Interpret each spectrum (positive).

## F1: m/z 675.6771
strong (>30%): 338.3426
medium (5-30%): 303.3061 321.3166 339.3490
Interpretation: Composition C44H87N2O2+; not identified further. Confidence 0.99. RT 9.8 min.
Peaks: 338.3426 = C22H44NO+; 321.3166 = C22H41O+; 303.3061 = C22H39+

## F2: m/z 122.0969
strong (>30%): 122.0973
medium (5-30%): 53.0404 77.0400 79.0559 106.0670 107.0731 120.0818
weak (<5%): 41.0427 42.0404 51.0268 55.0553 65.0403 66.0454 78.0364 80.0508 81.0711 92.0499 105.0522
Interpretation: C8H12N+; most likely C8H11N as [M+H]+. No structure assigned. Likely class: Pyridines and derivatives. Confidence 0.99. RT 9.9 min.
Peaks: 122.0973 = precursor; 92.0499 = C6H6N+; 81.0711 = C6H9+; 80.0508 = C5H6N+; 79.0559 = C6H7+; 77.0400 = C6H5+; 65.0403 = C5H5+; 55.0553 = C4H7+
Ranked candidates for C8H11N [M+H]+: 0.28 2,4,6-Trimethylpyridine, Cc1cc(C)nc(C)c1; 0.06 2,3,6-trimethylpyridine, Cc1ccc(C)c(C)n1; 0.04 2,3,5-Trimethylpyridine, Cc1cnc(C)c(C)c1; 0.62 none of these

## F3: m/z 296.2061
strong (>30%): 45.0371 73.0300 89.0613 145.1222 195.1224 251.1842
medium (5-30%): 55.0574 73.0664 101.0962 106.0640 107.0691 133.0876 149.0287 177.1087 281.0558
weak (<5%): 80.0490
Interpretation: C13H30NO6+; most likely C13H26O6 as [M+NH4]+. No structure assigned. Confidence 0.91. RT 9.9 min.
Peaks: 251.1842 = C12H27O5+; 195.1224 = C8H19O5+; 145.1222 = C8H17O2+; 133.0876 = C6H13O3+; 107.0691 = C4H11O3+; 101.0962 = C6H13O+; 89.0613 = C4H9O2+; 73.0664 = C4H9O+; 73.0300 = C3H5O2+
Ranked candidates for C13H26O6 [M+NH4]+: 0.22 CCCCOCCOCCOCCOCCOC=O (in silico); 0.78 none of these

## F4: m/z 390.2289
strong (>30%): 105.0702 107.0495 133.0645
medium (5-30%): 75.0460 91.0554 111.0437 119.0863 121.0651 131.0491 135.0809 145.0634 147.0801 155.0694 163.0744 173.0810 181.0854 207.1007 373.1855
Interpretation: Composition C22H32NO5+; not identified further. Confidence 0.99. RT 9.9 min.
Peaks: 207.1007 = C12H15O3+; 181.0854 = C10H13O3+; 173.0810 = C8H13O4+; 163.0744 = C10H11O2+; 155.0694 = C8H11O3+; 147.0801 = C10H11O+; 135.0809 = C9H11O+; 133.0645 = C9H9O+; 131.0491 = C9H7O+; 121.0651 = C8H9O+; 119.0863 = C9H11+; 111.0437 = C6H7O2+; 107.0495 = C7H7O+; 105.0702 = C8H9+; 91.0554 = C7H7+

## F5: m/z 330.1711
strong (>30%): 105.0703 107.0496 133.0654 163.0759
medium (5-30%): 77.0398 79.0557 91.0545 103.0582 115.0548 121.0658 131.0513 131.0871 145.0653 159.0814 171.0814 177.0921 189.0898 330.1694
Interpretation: C19H20O4, [M+NH4]+: 2,2`-{Methylenebis[(4,1-phenylene)oxymethylene]}bis(oxirane) or an isomer (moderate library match). c1cc(OCC2CO2)ccc1Cc1ccc(OCC2CO2)cc1. RT 9.9 min.
Peaks: 330.1694 = precursor; 189.0898 = C12H13O2+; 171.0814 = C12H11O+; 163.0759 = C10H11O2+; 159.0814 = C11H11O+; 145.0653 = C10H9O+; 133.0654 = C9H9O+; 121.0658 = C8H9O+; 115.0548 = C9H7+; 107.0496 = C7H7O+; 91.0545 = C7H7+; 79.0557 = C6H7+; 77.0398 = C6H5+

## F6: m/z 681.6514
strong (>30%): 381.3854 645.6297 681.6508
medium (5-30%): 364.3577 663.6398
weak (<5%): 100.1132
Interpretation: C42H85N2O4+; most likely C42H84N2O4 as [M+H]+. No structure assigned. Likely class: Fatty Acyls. Confidence 0.98. RT 9.9 min.
Peaks: 681.6508 = precursor; 663.6398 = C42H83N2O3+; 645.6297 = C42H81N2O2+; 381.3854 = C24H49N2O+; 364.3577 = C24H46NO+; 100.1132 = C6H14N+
Ranked candidates for C42H84N2O4 [M+H]+: 0.46 CCCCCCC(O)CCCCCCCCCCC(=O)NCCCCCCNC(=O)CCCCCCCCCCC(O)CCCCCC; 0.05 CCCCCCCCC(O)CCCCCCCCC(=O)NCCCCCCNC(=O)CCCCCCCCC(O)CCCCCCCC; 0.49 none of these

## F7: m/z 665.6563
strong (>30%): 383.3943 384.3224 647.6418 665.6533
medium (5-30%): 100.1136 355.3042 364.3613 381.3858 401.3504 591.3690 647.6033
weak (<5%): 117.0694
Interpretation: C42H85N2O3+; most likely C42H84N2O3 as [M+H]+. No structure assigned. Likely class: Fatty Acyls. Confidence 0.95. RT 9.9 min.
Peaks: 665.6533 = precursor; 647.6418 = C42H83N2O2+; 381.3858 = C24H49N2O+; 364.3613 = C24H46NO+; 117.0694 = C9H9+; 100.1136 = C6H14N+
Ranked candidates for C42H84N2O3 [M+H]+: 0.16 CCCCCCCCCCCCCCCCCC(=O)NCCCCCCNC(=O)CCCCCCCCCCC(O)CCCCCC (in silico); 0.04 CCCCCCCCCCCCCCCCCC(=O)NCCCCCCNC(=O)CC(O)CCCCCCCCCCCCCCC (in silico); 0.80 none of these

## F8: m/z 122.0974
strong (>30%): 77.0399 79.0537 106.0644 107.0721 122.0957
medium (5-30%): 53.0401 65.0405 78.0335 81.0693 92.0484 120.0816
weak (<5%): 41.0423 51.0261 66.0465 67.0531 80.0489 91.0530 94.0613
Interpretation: C8H12N+; most likely C8H11N as [M+H]+. No structure assigned. Confidence 1.00. RT 9.9 min.
Peaks: 122.0957 = precursor; 106.0644 = C7H8N+; 92.0484 = C6H6N+; 91.0530 = C7H7+; 81.0693 = C6H9+; 80.0489 = C5H6N+; 79.0537 = C6H7+; 78.0335 = C5H4N+; 77.0399 = C6H5+; 67.0531 = C5H7+; 53.0401 = C4H5+
Ranked candidates for C8H11N [M+H]+: 0.28 2,4,6-Trimethylpyridine, Cc1cc(C)nc(C)c1; 0.06 2,3,6-trimethylpyridine, Cc1ccc(C)c(C)n1; 0.04 2,3,5-Trimethylpyridine, Cc1cnc(C)c(C)c1; 0.62 none of these

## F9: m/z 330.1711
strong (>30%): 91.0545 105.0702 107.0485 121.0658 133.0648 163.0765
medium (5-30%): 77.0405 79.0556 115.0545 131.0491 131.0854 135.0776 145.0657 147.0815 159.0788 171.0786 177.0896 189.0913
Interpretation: Tentative: 2,2`-{Methylenebis[(4,1-phenylene)oxymethylene]}bis(oxirane) (C19H20O4, [M+NH4]+), c1cc(OCC2CO2)ccc1Cc1ccc(OCC2CO2)cc1, or a close isomer. RT 9.9 min.
Peaks: 189.0913 = C12H13O2+; 163.0765 = C10H11O2+; 147.0815 = C10H11O+; 145.0657 = C10H9O+; 133.0648 = C9H9O+; 121.0658 = C8H9O+; 115.0545 = C9H7+; 107.0485 = C7H7O+; 91.0545 = C7H7+; 79.0556 = C6H7+

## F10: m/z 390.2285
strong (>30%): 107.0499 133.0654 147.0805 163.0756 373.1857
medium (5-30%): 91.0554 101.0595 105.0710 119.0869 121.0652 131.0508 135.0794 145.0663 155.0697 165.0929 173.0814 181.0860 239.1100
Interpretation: Composition C22H32NO5+; not identified further. Confidence 0.99. RT 9.9 min.
Peaks: 181.0860 = C10H13O3+; 173.0814 = C8H13O4+; 165.0929 = C10H13O2+; 163.0756 = C10H11O2+; 155.0697 = C8H11O3+; 147.0805 = C10H11O+; 145.0663 = C10H9O+; 135.0794 = C9H11O+; 133.0654 = C9H9O+; 131.0508 = C9H7O+; 121.0652 = C8H9O+; 119.0869 = C9H11+; 107.0499 = C7H7O+; 105.0710 = C8H9+; 101.0595 = C5H9O2+; 91.0554 = C7H7+

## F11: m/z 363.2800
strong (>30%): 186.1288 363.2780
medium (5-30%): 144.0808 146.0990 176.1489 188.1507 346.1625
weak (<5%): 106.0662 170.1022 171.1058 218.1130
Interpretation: C25H35N2+; most likely C25H34N2 as [M+H]+. No structure assigned. Confidence 0.94. RT 10.0 min.
Peaks: 363.2780 = precursor; 186.1288 = C13H16N+; 144.0808 = C10H10N+; 106.0662 = C7H8N+
Ranked candidates for C25H34N2 [M+H]+: 0.38 Bis(2,6-diisopropylphenyl)carbodiimide, CC(C)c1cccc(C(C)C)c1N=C=Nc1c(C(C)C)cccc1C(C)C; 0.62 none of these

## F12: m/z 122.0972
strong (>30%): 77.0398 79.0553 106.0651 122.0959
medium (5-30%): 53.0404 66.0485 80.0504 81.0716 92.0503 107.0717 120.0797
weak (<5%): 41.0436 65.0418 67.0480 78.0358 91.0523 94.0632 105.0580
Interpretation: C8H12N+; most likely C8H11N as [M+H]+. No structure assigned. Likely class: Pyridines and derivatives. Confidence 0.98. RT 10.0 min.
Peaks: 122.0959 = precursor; 106.0651 = C7H8N+; 92.0503 = C6H6N+; 81.0716 = C6H9+; 80.0504 = C5H6N+; 79.0553 = C6H7+; 77.0398 = C6H5+
Ranked candidates for C8H11N [M+H]+: 0.28 2,4,6-Trimethylpyridine, Cc1cc(C)nc(C)c1; 0.06 2,3,6-trimethylpyridine, Cc1ccc(C)c(C)n1; 0.04 2,3,5-Trimethylpyridine, Cc1cnc(C)c(C)c1; 0.62 none of these

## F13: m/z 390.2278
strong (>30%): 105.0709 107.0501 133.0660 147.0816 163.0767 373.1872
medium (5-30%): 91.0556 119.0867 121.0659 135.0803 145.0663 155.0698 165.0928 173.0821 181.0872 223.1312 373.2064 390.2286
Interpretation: Composition C22H32NO5+; not identified further. Confidence 0.99. RT 10.0 min.
Peaks: 390.2286 = precursor; 223.1312 = C13H19O3+; 181.0872 = C10H13O3+; 173.0821 = C8H13O4+; 165.0928 = C10H13O2+; 163.0767 = C10H11O2+; 155.0698 = C8H11O3+; 147.0816 = C10H11O+; 145.0663 = C10H9O+; 135.0803 = C9H11O+; 133.0660 = C9H9O+; 121.0659 = C8H9O+; 119.0867 = C9H11+; 107.0501 = C7H7O+; 105.0709 = C8H9+; 91.0556 = C7H7+

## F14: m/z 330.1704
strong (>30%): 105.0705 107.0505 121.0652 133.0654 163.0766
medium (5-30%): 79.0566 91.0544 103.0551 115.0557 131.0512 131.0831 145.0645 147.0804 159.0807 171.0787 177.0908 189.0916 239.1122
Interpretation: [M+NH4]+ of C19H20O4. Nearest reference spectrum 2,2`-{Methylenebis[(4,1-phenylene)oxymethylene]}bis(oxirane), c1cc(OCC2CO2)ccc1Cc1ccc(OCC2CO2)cc1; the fit is partial, so an isomer is as likely. RT 10.0 min.
Peaks: 189.0916 = C12H13O2+; 163.0766 = C10H11O2+; 159.0807 = C11H11O+; 147.0804 = C10H11O+; 145.0645 = C10H9O+; 133.0654 = C9H9O+; 121.0652 = C8H9O+; 115.0557 = C9H7+; 107.0505 = C7H7O+; 103.0551 = C8H7+; 91.0544 = C7H7+

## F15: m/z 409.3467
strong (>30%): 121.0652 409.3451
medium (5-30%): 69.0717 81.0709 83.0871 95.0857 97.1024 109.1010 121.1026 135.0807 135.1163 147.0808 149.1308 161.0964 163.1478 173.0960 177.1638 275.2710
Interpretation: C29H45O+; most likely C29H44O as [M+H]+. No structure assigned. Likely class: Steroids and steroid derivatives. Confidence 0.91. RT 10.0 min.
Peaks: 409.3451 = precursor; 177.1638 = C13H21+; 173.0960 = C12H13O+; 163.1478 = C12H19+; 161.0964 = C11H13O+; 147.0808 = C10H11O+; 135.1163 = C10H15+; 135.0807 = C9H11O+; 121.1026 = C9H13+; 121.0652 = C8H9O+; 109.1010 = C8H13+; 97.1024 = C7H13+; 95.0857 = C7H11+; 83.0871 = C6H11+; 81.0709 = C6H9+
Ranked candidates for C29H44O [M+H]+: 0.14 C=C(C)C(CC)CCC(C)C1CCC2C3CCC4=CC(=O)C=CC4(C)C3CCC12C (in silico); 0.86 none of these

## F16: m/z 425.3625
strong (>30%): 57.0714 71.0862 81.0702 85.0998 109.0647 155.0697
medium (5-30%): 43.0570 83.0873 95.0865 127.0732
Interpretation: Neutral formula C26H48O4 ([M+H]+); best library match DINCH, SMILES CC(C)CCCCCCOC(=O)C1CCCCC1C(=O)OCCCCCCC(C)C. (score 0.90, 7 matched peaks). RT 10.1 min.
Peaks: 155.0697 = C8H11O3+; 109.0647 = C7H9O+; 85.0998 = C6H13+; 81.0702 = C6H9+; 71.0862 = C5H11+; 57.0714 = C4H9+

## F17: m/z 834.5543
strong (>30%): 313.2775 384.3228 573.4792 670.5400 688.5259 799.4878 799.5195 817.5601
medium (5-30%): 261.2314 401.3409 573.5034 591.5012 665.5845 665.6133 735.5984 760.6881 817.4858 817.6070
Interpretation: Unassigned. RT 10.2 min.

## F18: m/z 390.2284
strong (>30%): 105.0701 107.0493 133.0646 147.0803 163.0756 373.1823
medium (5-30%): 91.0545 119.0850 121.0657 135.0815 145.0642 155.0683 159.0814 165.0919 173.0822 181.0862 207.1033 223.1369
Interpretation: Composition C22H32NO5+; not identified further. Confidence 0.99. RT 10.3 min.
Peaks: 207.1033 = C12H15O3+; 181.0862 = C10H13O3+; 173.0822 = C8H13O4+; 165.0919 = C10H13O2+; 163.0756 = C10H11O2+; 159.0814 = C11H11O+; 147.0803 = C10H11O+; 145.0642 = C10H9O+; 135.0815 = C9H11O+; 133.0646 = C9H9O+; 121.0657 = C8H9O+; 119.0850 = C9H11+; 107.0493 = C7H7O+; 105.0701 = C8H9+; 91.0545 = C7H7+

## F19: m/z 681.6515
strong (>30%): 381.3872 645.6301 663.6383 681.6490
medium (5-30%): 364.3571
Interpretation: C42H85N2O4+; most likely C42H84N2O4 as [M+H]+. No structure assigned. Likely class: Fatty Acyls. Confidence 0.98. RT 10.3 min.
Peaks: 681.6490 = precursor; 663.6383 = C42H83N2O3+; 645.6301 = C42H81N2O2+; 381.3872 = C24H49N2O+; 364.3571 = C24H46NO+
Ranked candidates for C42H84N2O4 [M+H]+: 0.46 CCCCCCC(O)CCCCCCCCCCC(=O)NCCCCCCNC(=O)CCCCCCCCCCC(O)CCCCCC; 0.05 CCCCCCCCC(O)CCCCCCCCC(=O)NCCCCCCNC(=O)CCCCCCCCC(O)CCCCCCCC; 0.49 none of these

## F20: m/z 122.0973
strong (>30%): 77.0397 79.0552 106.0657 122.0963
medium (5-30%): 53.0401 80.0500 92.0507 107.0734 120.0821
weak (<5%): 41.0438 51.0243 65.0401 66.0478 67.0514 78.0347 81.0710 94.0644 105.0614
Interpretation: C8H12N+; most likely C8H11N as [M+H]+. No structure assigned. Confidence 0.99. RT 10.3 min.
Peaks: 122.0963 = precursor; 106.0657 = C7H8N+; 94.0644 = C6H8N+; 92.0507 = C6H6N+; 81.0710 = C6H9+; 80.0500 = C5H6N+; 79.0552 = C6H7+; 78.0347 = C5H4N+; 77.0397 = C6H5+; 65.0401 = C5H5+; 53.0401 = C4H5+; 51.0243 = C4H3+
Ranked candidates for C8H11N [M+H]+: 0.28 2,4,6-Trimethylpyridine, Cc1cc(C)nc(C)c1; 0.06 2,3,6-trimethylpyridine, Cc1ccc(C)c(C)n1; 0.04 2,3,5-Trimethylpyridine, Cc1cnc(C)c(C)c1; 0.62 none of these

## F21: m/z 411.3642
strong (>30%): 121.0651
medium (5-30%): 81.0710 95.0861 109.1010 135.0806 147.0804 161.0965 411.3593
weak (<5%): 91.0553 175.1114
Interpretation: Composition C29H47O+; not identified further. Confidence 1.00. RT 10.3 min.
Peaks: 411.3593 = precursor; 175.1114 = C12H15O+; 161.0965 = C11H13O+; 147.0804 = C10H11O+; 135.0806 = C9H11O+; 121.0651 = C8H9O+; 109.1010 = C8H13+; 95.0861 = C7H11+; 91.0553 = C7H7+; 81.0710 = C6H9+
Ranked candidates for C29H46O [M+H]+: 0.40 stigmast-1,4-dien-3-one, CCC(CCC(C)C1CCC2C3CCC4=CC(=O)C=CC4(C)C3CCC12C)C(C)C; 0.04 5DFB5B8A-B23B-476A-A16D-E3081D5A7195, CCC(CCC(C)C1CCC2C3CCC4=CC=CC(=O)C4(C)C3CCC12C)C(C)C; 0.56 none of these

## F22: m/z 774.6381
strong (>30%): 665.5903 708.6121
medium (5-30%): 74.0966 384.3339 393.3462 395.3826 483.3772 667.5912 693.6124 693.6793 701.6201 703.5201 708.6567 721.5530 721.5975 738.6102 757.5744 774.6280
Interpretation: Not annotated. RT 10.4 min.

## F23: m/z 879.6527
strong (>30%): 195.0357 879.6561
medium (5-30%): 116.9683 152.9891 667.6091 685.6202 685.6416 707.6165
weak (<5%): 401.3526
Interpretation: Not annotated. RT 10.4 min.

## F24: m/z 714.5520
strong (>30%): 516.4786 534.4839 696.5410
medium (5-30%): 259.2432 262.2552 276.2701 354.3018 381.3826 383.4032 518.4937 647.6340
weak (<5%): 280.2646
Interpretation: C40H76NO9+; most likely C40H75NO9 as [M+H]+. No structure assigned. Likely class: Sphingolipids. Confidence 0.98. RT 10.5 min.
Peaks: 696.5410 = C40H74NO8+; 534.4839 = C34H64NO3+; 518.4937 = C34H64NO2+; 516.4786 = C34H62NO2+; 354.3018 = C21H40NO3+; 280.2646 = C18H34NO+; 276.2701 = C19H34N+; 262.2552 = C18H32N+; 259.2432 = C19H31+

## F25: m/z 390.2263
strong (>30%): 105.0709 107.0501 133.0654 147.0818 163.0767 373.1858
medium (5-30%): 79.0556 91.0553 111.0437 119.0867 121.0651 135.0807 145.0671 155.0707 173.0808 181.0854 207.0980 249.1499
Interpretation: Composition C22H32NO5+; not identified further. Confidence 0.99. RT 10.5 min.
Peaks: 249.1499 = C15H21O3+; 181.0854 = C10H13O3+; 173.0808 = C8H13O4+; 163.0767 = C10H11O2+; 155.0707 = C8H11O3+; 147.0818 = C10H11O+; 135.0807 = C9H11O+; 133.0654 = C9H9O+; 121.0651 = C8H9O+; 119.0867 = C9H11+; 111.0437 = C6H7O2+; 107.0501 = C7H7O+; 105.0709 = C8H9+; 91.0553 = C7H7+; 79.0556 = C6H7+

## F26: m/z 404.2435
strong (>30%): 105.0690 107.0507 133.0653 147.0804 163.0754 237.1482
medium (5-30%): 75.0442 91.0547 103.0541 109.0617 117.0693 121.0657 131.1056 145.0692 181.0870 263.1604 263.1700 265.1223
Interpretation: Composition C23H34NO5+; not identified further. Confidence 0.98. RT 10.5 min.
Peaks: 237.1482 = C14H21O3+; 181.0870 = C10H13O3+; 163.0754 = C10H11O2+; 147.0804 = C10H11O+; 133.0653 = C9H9O+; 131.1056 = C7H15O2+; 121.0657 = C8H9O+; 117.0693 = C9H9+; 107.0507 = C7H7O+; 105.0690 = C8H9+; 103.0541 = C8H7+; 91.0547 = C7H7+; 75.0442 = C3H7O2+

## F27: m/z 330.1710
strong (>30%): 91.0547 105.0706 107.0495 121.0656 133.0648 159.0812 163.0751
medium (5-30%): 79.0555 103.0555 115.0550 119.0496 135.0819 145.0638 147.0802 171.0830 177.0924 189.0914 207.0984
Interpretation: Level 3: C19H20O4 | [M+NH4]+ | 2,2`-{Methylenebis[(4,1-phenylene)oxymethylene]}bis(oxirane) or isomer | c1cc(OCC2CO2)ccc1Cc1ccc(OCC2CO2)cc1. RT 10.6 min.
Peaks: 189.0914 = C12H13O2+; 163.0751 = C10H11O2+; 159.0812 = C11H11O+; 147.0802 = C10H11O+; 145.0638 = C10H9O+; 133.0648 = C9H9O+; 121.0656 = C8H9O+; 115.0550 = C9H7+; 107.0495 = C7H7O+; 103.0555 = C8H7+; 91.0547 = C7H7+; 79.0555 = C6H7+

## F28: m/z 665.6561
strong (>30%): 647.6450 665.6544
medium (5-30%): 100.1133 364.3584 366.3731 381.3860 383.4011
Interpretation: C42H85N2O3+; most likely C42H84N2O3 as [M+H]+. No structure assigned. Likely class: Fatty Acyls. Confidence 1.00. RT 10.6 min.
Peaks: 665.6544 = precursor; 647.6450 = C42H83N2O2+; 383.4011 = C24H51N2O+; 381.3860 = C24H49N2O+; 366.3731 = C24H48NO+; 364.3584 = C24H46NO+; 100.1133 = C6H14N+
Ranked candidates for C42H84N2O3 [M+H]+: 0.16 CCCCCCCCCCCCCCCCCC(=O)NCCCCCCNC(=O)CCCCCCCCCCC(O)CCCCCC (in silico); 0.04 CCCCCCCCCCCCCCCCCC(=O)NCCCCCCNC(=O)CC(O)CCCCCCCCCCCCCCC (in silico); 0.80 none of these

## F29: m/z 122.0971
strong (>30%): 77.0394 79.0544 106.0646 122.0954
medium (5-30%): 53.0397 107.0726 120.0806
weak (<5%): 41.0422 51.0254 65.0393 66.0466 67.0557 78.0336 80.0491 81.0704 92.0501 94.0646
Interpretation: Composition C8H12N+; not identified further. Confidence 1.00. RT 10.6 min.
Peaks: 122.0954 = precursor; 106.0646 = C7H8N+; 94.0646 = C6H8N+; 92.0501 = C6H6N+; 81.0704 = C6H9+; 80.0491 = C5H6N+; 79.0544 = C6H7+; 78.0336 = C5H4N+; 77.0394 = C6H5+; 67.0557 = C5H7+; 65.0393 = C5H5+; 53.0397 = C4H5+

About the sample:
Source given for the study: unidentified soil organisms
Instrument: TripleTOF 5600
Method: positive mode, TripleTOF 5600
Material: soil
Study: Nitrogen deposition soil samples
